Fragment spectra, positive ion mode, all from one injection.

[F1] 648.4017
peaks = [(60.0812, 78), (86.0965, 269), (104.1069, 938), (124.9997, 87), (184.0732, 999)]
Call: [M+H]+ of PC O-28:8, C36H58NO7P (rule-based lipid annotation). RT 7.0 min.
Assigned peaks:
  184.0732 = C5H15NO4P+
  124.9997 = C2H6O4P+
  104.1069 = C5H14NO+
  86.0965 = C5H12N+
  60.0812 = C3H10N+

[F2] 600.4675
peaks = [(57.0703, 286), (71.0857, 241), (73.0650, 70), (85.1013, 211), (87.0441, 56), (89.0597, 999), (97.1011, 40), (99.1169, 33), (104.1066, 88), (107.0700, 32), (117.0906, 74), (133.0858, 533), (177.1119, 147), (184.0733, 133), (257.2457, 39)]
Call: Composition C30H66NO10+; not identified further. Likely class: Organooxygen compounds. RT 7.1 min.
Assigned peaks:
  184.0733 = C9H12O4+•
  177.1119 = C8H17O4+
  133.0858 = C6H13O3+
  117.0906 = C6H13O2+
  89.0597 = C4H9O2+
  87.0441 = C4H7O2+
  85.1013 = C6H13+
  73.0650 = C4H9O+
  71.0857 = C5H11+
  57.0703 = C4H9+

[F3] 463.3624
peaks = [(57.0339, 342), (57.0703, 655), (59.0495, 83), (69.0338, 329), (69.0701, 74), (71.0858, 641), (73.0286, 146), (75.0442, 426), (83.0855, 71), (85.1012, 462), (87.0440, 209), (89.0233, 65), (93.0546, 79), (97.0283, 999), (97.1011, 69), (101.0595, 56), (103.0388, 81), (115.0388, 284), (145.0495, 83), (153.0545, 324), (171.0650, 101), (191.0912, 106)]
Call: Composition C25H51O7+; not identified further. RT 7.2 min.
Assigned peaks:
  191.0912 = C8H15O5+
  171.0650 = C8H11O4+
  153.0545 = C8H9O3+
  145.0495 = C6H9O4+
  115.0388 = C5H7O3+
  103.0388 = C4H7O3+
  101.0595 = C5H9O2+
  97.1011 = C7H13+
  97.0283 = C5H5O2+
  93.0546 = C3H9O3+
  89.0233 = C3H5O3+
  87.0440 = C4H7O2+
  85.1012 = C6H13+
  83.0855 = C6H11+
  75.0442 = C3H7O2+
  73.0286 = C3H5O2+
  71.0858 = C5H11+
  69.0701 = C5H9+
  69.0338 = C4H5O+
  59.0495 = C3H7O+
  57.0703 = C4H9+
  57.0339 = C3H5O+

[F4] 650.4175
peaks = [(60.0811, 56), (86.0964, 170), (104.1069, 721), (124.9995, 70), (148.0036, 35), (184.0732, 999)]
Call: [M+H]+ of PC O-28:7, C36H60NO7P (rule-based lipid annotation). Only the total of carbons and double bonds is known. RT 7.2 min.
Assigned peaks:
  184.0732 = C5H15NO4P+
  124.9995 = C2H6O4P+
  104.1069 = C5H14NO+
  86.0964 = C5H12N+
  60.0811 = C3H10N+

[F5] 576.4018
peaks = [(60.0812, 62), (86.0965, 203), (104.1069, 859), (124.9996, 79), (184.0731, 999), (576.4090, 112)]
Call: Fragments are those of a lysophosphatidylcholine. Mass fits LPC 22:2, C30H58NO7P, as [M+H]+. RT 7.3 min.
Assigned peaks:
  576.4090 = precursor
  184.0731 = C5H15NO4P+
  124.9996 = C2H6O4P+
  104.1069 = C5H14NO+
  86.0965 = C5H12N+
  60.0812 = C3H10N+

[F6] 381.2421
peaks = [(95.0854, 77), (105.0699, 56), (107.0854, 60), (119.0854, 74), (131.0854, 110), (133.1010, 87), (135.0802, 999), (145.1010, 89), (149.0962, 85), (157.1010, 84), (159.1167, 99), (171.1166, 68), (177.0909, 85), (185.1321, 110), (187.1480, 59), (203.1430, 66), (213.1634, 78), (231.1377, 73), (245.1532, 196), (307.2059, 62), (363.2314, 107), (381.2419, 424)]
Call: Composition C25H33O3+; not identified further. RT 7.3 min.
Assigned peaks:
  381.2419 = precursor
  363.2314 = C25H31O2+
  307.2059 = C22H27O+
  245.1532 = C16H21O2+
  231.1377 = C15H19O2+
  213.1634 = C16H21+
  203.1430 = C14H19O+
  187.1480 = C14H19+
  185.1321 = C14H17+
  177.0909 = C11H13O2+
  171.1166 = C13H15+
  159.1167 = C12H15+
  157.1010 = C12H13+
  149.0962 = C10H13O+
  145.1010 = C11H13+
  135.0802 = C9H11O+
  133.1010 = C10H13+
  131.0854 = C10H11+
  119.0854 = C9H11+
  107.0854 = C8H11+
  105.0699 = C8H9+
  95.0854 = C7H11+

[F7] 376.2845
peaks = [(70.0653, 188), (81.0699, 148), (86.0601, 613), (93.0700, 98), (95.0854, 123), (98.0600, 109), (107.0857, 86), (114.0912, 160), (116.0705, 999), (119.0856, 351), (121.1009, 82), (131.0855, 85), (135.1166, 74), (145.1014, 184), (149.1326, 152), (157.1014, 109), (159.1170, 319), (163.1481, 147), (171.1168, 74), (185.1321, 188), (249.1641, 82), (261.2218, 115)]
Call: Likely formula C23H37NO3 ([M+H]+, ion C23H38NO3+). Likely class: Carboxylic acids and derivatives. RT 7.3 min.
Assigned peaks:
  261.2218 = C18H29O+
  185.1321 = C14H17+
  171.1168 = C13H15+
  163.1481 = C12H19+
  159.1170 = C12H15+
  157.1014 = C12H13+
  149.1326 = C11H17+
  145.1014 = C11H13+
  131.0855 = C10H11+
  119.0856 = C9H11+
  116.0705 = C5H10NO2+
  114.0912 = C6H12NO+
  107.0857 = C8H11+
  98.0600 = C5H8NO+
  95.0854 = C7H11+
  93.0700 = C7H9+
  86.0601 = C4H8NO+
  81.0699 = C6H9+
  70.0653 = C4H8N+

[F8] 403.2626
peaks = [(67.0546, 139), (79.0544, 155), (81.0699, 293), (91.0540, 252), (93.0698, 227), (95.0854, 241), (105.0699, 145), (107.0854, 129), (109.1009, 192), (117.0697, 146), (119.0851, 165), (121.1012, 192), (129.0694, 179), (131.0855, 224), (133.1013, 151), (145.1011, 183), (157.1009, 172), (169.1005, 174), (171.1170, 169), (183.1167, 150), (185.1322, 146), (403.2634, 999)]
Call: Best ion formula, uncertain: C28H35O2+. RT 7.3 min.
Assigned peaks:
  403.2634 = precursor
  185.1322 = C14H17+
  183.1167 = C14H15+
  171.1170 = C13H15+
  169.1005 = C13H13+
  157.1009 = C12H13+
  145.1011 = C11H13+
  133.1013 = C10H13+
  131.0855 = C10H11+
  129.0694 = C10H9+
  119.0851 = C9H11+
  117.0697 = C9H9+
  109.1009 = C8H13+
  107.0854 = C8H11+
  105.0699 = C8H9+
  95.0854 = C7H11+
  93.0698 = C7H9+
  91.0540 = C7H7+
  81.0699 = C6H9+
  79.0544 = C6H7+
  67.0546 = C5H7+

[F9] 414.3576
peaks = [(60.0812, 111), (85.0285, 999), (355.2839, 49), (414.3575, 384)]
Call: CAR 17:0, C24H47NO4, [M+H]+; acylcarnitine by its class-specific fragments. RT 7.4 min.
Assigned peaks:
  414.3575 = precursor
  355.2839 = C21H39O4+
  85.0285 = C4H5O2+
  60.0812 = C3H10N+

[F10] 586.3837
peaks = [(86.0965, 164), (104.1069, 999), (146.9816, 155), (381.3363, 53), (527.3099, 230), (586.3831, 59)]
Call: Likely formula C29H58NO7P ([M+Na]+, ion C29H58NNaO7P+). Likely class: Glycerophospholipids. RT 7.4 min.
Assigned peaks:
  586.3831 = precursor
  527.3099 = C26H49NaO7P+
  381.3363 = C24H45O3+
  146.9816 = C2H5NaO4P+
  104.1069 = C5H14NO+
  86.0965 = C5H12N+

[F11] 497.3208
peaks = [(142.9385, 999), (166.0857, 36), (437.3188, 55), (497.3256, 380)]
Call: No annotation. RT 7.4 min.

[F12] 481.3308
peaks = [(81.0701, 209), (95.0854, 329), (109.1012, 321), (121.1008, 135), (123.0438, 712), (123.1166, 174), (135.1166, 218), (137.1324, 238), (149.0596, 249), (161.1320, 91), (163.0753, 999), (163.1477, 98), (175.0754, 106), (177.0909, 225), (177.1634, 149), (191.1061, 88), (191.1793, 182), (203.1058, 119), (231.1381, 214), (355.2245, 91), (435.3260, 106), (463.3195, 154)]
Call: Composition C31H45O4+; not identified further. Likely class: Prenol lipids. RT 7.4 min.
Assigned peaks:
  463.3195 = C31H43O3+
  435.3260 = C30H43O2+
  231.1381 = C15H19O2+
  203.1058 = C13H15O2+
  191.1793 = C14H23+
  191.1061 = C12H15O2+
  177.1634 = C13H21+
  177.0909 = C11H13O2+
  175.0754 = C11H11O2+
  163.1477 = C12H19+
  163.0753 = C10H11O2+
  161.1320 = C12H17+
  149.0596 = C9H9O2+
  137.1324 = C10H17+
  123.1166 = C9H15+
  123.0438 = C7H7O2+
  109.1012 = C8H13+
  95.0854 = C7H11+
  81.0701 = C6H9+

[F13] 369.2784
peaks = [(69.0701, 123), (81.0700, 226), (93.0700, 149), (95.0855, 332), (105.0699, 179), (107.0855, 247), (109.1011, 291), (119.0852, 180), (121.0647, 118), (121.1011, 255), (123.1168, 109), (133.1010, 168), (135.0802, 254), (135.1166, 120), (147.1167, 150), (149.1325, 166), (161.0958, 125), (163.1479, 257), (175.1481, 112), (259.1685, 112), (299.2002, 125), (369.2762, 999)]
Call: Unassigned. RT 7.5 min.

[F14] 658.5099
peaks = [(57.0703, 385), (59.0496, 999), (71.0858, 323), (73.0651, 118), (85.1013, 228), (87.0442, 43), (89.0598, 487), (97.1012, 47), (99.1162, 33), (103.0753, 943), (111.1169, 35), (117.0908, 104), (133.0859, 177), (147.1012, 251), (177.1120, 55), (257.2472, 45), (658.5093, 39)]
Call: Likely formula C33H68O11 ([M+NH4]+, ion C33H72NO11+). Likely class: Organooxygen compounds. RT 7.6 min.
Candidates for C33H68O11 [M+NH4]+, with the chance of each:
  CCCCCCCCCCCCOCCOCCOCCOCCOCCOCCOCCOCCOCCOCCOC, p=50%
  CCCCCCCCCCCCOCCOCCCOCCOCCOCCOCCOCCOCCOCCOCCO, p=7%
  CCCCCCCCCCCCOCCOCCOCCOCCOCCOCCOCCOCCOCCOCCCO, p=3%
  other, p=40%
Assigned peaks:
  658.5093 = precursor
  257.2472 = C16H33O2+
  177.1120 = C8H17O4+
  147.1012 = C7H15O3+
  133.0859 = C6H13O3+
  117.0908 = C6H13O2+
  103.0753 = C5H11O2+
  97.1012 = C7H13+
  89.0598 = C4H9O2+
  87.0442 = C4H7O2+
  85.1013 = C6H13+
  73.0651 = C4H9O+
  71.0858 = C5H11+
  59.0496 = C3H7O+
  57.0703 = C4H9+

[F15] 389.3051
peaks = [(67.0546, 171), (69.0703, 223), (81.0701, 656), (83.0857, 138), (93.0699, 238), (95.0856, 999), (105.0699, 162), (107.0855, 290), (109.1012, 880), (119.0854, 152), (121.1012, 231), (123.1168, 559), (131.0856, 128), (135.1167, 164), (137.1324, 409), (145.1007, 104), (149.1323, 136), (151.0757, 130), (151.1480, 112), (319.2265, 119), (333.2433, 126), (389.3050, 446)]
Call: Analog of Alpha-Boswellic acid (CC1(C)CCC2(C)CCC3(C)C(=CCC4C5(C)CCC(O)C(C)(C(=O)O)C5CCC43C)C2C1); mass difference -68.0626, -C5H8. (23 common, 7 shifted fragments) So [M+H]+ of C25H40O3. The formula is firmer than the structure. RT 7.6 min.
Assigned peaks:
  389.3050 = precursor
  151.1480 = C11H19+
  151.0757 = C9H11O2+
  149.1323 = C11H17+
  145.1007 = C11H13+
  137.1324 = C10H17+
  123.1168 = C9H15+
  119.0854 = C9H11+
  109.1012 = C8H13+
  107.0855 = C8H11+
  105.0699 = C8H9+
  95.0856 = C7H11+
  93.0699 = C7H9+
  83.0857 = C6H11+
  81.0701 = C6H9+
  69.0703 = C5H9+
  67.0546 = C5H7+

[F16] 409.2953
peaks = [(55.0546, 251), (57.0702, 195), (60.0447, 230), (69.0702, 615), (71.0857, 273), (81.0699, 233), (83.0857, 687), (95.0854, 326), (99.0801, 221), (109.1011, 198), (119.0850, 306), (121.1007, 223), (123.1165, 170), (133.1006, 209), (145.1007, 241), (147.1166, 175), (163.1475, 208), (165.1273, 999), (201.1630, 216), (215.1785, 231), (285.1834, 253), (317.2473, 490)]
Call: Best ion formula, uncertain: C24H41O5+. RT 7.6 min.
Assigned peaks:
  317.2473 = C21H33O2+
  215.1785 = C16H23+
  201.1630 = C15H21+
  165.1273 = C11H17O+
  163.1475 = C12H19+
  147.1166 = C11H15+
  145.1007 = C11H13+
  133.1006 = C10H13+
  123.1165 = C9H15+
  119.0850 = C9H11+
  109.1011 = C8H13+
  99.0801 = C6H11O+
  95.0854 = C7H11+
  83.0857 = C6H11+
  81.0699 = C6H9+
  71.0857 = C5H11+
  69.0702 = C5H9+
  57.0702 = C4H9+
  55.0546 = C4H7+

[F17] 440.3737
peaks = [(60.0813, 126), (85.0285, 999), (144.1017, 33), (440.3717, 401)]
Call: Composition C26H50NO4+; not identified further. Likely class: Fatty Acyls. RT 7.6 min.
Assigned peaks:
  440.3717 = precursor
  85.0285 = C4H5O2+
  60.0813 = C3H10N+

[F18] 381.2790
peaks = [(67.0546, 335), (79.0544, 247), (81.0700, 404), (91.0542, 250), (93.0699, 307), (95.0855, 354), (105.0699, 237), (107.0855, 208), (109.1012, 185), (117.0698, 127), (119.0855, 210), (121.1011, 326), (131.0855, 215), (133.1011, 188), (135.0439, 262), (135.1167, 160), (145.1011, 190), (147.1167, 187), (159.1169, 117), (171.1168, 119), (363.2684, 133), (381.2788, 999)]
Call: Composition C26H37O2+; not identified further. RT 7.7 min.
Assigned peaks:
  381.2788 = precursor
  363.2684 = C26H35O+
  171.1168 = C13H15+
  159.1169 = C12H15+
  147.1167 = C11H15+
  145.1011 = C11H13+
  135.0439 = C8H7O2+
  133.1011 = C10H13+
  131.0855 = C10H11+
  119.0855 = C9H11+
  117.0698 = C9H9+
  109.1012 = C8H13+
  107.0855 = C8H11+
  105.0699 = C8H9+
  95.0855 = C7H11+
  93.0699 = C7H9+
  91.0542 = C7H7+
  81.0700 = C6H9+
  79.0544 = C6H7+
  67.0546 = C5H7+

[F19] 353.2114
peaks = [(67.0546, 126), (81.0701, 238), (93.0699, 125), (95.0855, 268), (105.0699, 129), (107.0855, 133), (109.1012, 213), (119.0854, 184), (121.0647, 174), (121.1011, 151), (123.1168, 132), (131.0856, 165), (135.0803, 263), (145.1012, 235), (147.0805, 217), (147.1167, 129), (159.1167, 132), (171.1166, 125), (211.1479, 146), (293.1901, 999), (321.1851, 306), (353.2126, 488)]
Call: Composition C23H29O3+; not identified further. RT 7.8 min.
Assigned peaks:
  353.2126 = precursor
  321.1851 = C22H25O2+
  293.1901 = C21H25O+
  211.1479 = C16H19+
  171.1166 = C13H15+
  159.1167 = C12H15+
  147.1167 = C11H15+
  147.0805 = C10H11O+
  145.1012 = C11H13+
  135.0803 = C9H11O+
  131.0856 = C10H11+
  123.1168 = C9H15+
  121.0647 = C8H9O+
  119.0854 = C9H11+
  109.1012 = C8H13+
  107.0855 = C8H11+
  105.0699 = C8H9+
  95.0855 = C7H11+
  93.0699 = C7H9+
  81.0701 = C6H9+
  67.0546 = C5H7+

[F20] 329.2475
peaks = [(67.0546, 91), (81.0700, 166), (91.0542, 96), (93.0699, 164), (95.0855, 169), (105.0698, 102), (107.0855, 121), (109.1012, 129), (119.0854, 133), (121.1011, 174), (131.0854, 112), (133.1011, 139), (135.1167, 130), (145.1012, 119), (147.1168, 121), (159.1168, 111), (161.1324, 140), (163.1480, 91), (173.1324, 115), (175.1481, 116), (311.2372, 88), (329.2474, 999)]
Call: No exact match. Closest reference: FA 20:4;O ([M+H-H2O]+ 303.2319), shifted by +26.0157 (+C2H2). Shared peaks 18, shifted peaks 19. Ion formula C22H33O2+. Most simply C2H2 more (two carbons and a double bond), position undetermined. Treat the relationship as a lead only. RT 7.8 min.
Assigned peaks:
  329.2474 = precursor
  311.2372 = C22H31O+
  175.1481 = C13H19+
  173.1324 = C13H17+
  163.1480 = C12H19+
  161.1324 = C12H17+
  159.1168 = C12H15+
  147.1168 = C11H15+
  145.1012 = C11H13+
  133.1011 = C10H13+
  131.0854 = C10H11+
  119.0854 = C9H11+
  109.1012 = C8H13+
  107.0855 = C8H11+
  105.0698 = C8H9+
  95.0855 = C7H11+
  93.0699 = C7H9+
  91.0542 = C7H7+
  81.0700 = C6H9+
  67.0546 = C5H7+

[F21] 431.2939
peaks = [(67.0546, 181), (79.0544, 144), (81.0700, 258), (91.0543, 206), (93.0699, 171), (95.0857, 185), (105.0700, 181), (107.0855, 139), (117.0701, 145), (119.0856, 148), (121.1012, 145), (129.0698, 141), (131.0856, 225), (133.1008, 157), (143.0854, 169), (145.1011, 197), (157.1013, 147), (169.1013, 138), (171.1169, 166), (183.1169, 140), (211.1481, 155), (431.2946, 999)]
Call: Best ion formula, uncertain: C30H39O2+. RT 7.8 min.
Assigned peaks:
  431.2946 = precursor
  211.1481 = C16H19+
  183.1169 = C14H15+
  171.1169 = C13H15+
  169.1013 = C13H13+
  157.1013 = C12H13+
  145.1011 = C11H13+
  143.0854 = C11H11+
  133.1008 = C10H13+
  131.0856 = C10H11+
  129.0698 = C10H9+
  119.0856 = C9H11+
  117.0701 = C9H9+
  107.0855 = C8H11+
  105.0700 = C8H9+
  95.0857 = C7H11+
  93.0699 = C7H9+
  91.0543 = C7H7+
  81.0700 = C6H9+
  79.0544 = C6H7+
  67.0546 = C5H7+

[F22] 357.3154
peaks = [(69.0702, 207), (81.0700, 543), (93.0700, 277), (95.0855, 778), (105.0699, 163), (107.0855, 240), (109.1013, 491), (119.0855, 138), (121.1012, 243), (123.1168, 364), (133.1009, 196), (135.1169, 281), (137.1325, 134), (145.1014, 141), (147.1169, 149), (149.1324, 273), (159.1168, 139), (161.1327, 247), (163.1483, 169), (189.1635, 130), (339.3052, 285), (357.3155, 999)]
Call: Composition C25H41O+; not identified further. RT 7.8 min.
Assigned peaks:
  357.3155 = precursor
  339.3052 = C25H39+
  189.1635 = C14H21+
  163.1483 = C12H19+
  161.1327 = C12H17+
  159.1168 = C12H15+
  149.1324 = C11H17+
  147.1169 = C11H15+
  145.1014 = C11H13+
  137.1325 = C10H17+
  133.1009 = C10H13+
  123.1168 = C9H15+
  119.0855 = C9H11+
  109.1013 = C8H13+
  107.0855 = C8H11+
  105.0699 = C8H9+
  95.0855 = C7H11+
  93.0700 = C7H9+
  81.0700 = C6H9+
  69.0702 = C5H9+

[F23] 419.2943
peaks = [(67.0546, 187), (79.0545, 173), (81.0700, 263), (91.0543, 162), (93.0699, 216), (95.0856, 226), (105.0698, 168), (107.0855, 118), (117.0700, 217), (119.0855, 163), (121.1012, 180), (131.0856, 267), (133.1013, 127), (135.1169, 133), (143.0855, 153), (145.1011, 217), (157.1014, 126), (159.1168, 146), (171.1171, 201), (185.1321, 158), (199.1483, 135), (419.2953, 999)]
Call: Best ion formula, uncertain: C29H39O2+. RT 7.9 min.
Assigned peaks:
  419.2953 = precursor
  199.1483 = C15H19+
  185.1321 = C14H17+
  171.1171 = C13H15+
  159.1168 = C12H15+
  157.1014 = C12H13+
  145.1011 = C11H13+
  143.0855 = C11H11+
  133.1013 = C10H13+
  131.0856 = C10H11+
  119.0855 = C9H11+
  117.0700 = C9H9+
  107.0855 = C8H11+
  105.0698 = C8H9+
  95.0856 = C7H11+
  93.0699 = C7H9+
  91.0543 = C7H7+
  81.0700 = C6H9+
  79.0545 = C6H7+
  67.0546 = C5H7+

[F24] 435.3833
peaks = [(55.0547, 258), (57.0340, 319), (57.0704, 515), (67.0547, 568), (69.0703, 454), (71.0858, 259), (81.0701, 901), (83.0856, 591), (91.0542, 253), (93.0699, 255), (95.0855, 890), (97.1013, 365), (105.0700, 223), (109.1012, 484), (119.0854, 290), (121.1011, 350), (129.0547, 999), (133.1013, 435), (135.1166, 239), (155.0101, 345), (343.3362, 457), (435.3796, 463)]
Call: Composition C28H51O3+; not identified further. RT 7.9 min.
Assigned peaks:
  435.3796 = precursor
  343.3362 = C25H43+
  133.1013 = C10H13+
  129.0547 = C6H9O3+
  119.0854 = C9H11+
  109.1012 = C8H13+
  105.0700 = C8H9+
  97.1013 = C7H13+
  95.0855 = C7H11+
  93.0699 = C7H9+
  91.0542 = C7H7+
  83.0856 = C6H11+
  81.0701 = C6H9+
  71.0858 = C5H11+
  69.0703 = C5H9+
  67.0547 = C5H7+
  57.0704 = C4H9+
  57.0340 = C3H5O+
  55.0547 = C4H7+

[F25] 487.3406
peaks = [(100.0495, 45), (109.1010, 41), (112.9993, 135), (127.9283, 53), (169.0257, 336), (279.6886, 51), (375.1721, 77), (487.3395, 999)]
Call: Not annotated. RT 7.9 min.

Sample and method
Source given for the study: environmental samples
MS platform: Q Exactive
Preparation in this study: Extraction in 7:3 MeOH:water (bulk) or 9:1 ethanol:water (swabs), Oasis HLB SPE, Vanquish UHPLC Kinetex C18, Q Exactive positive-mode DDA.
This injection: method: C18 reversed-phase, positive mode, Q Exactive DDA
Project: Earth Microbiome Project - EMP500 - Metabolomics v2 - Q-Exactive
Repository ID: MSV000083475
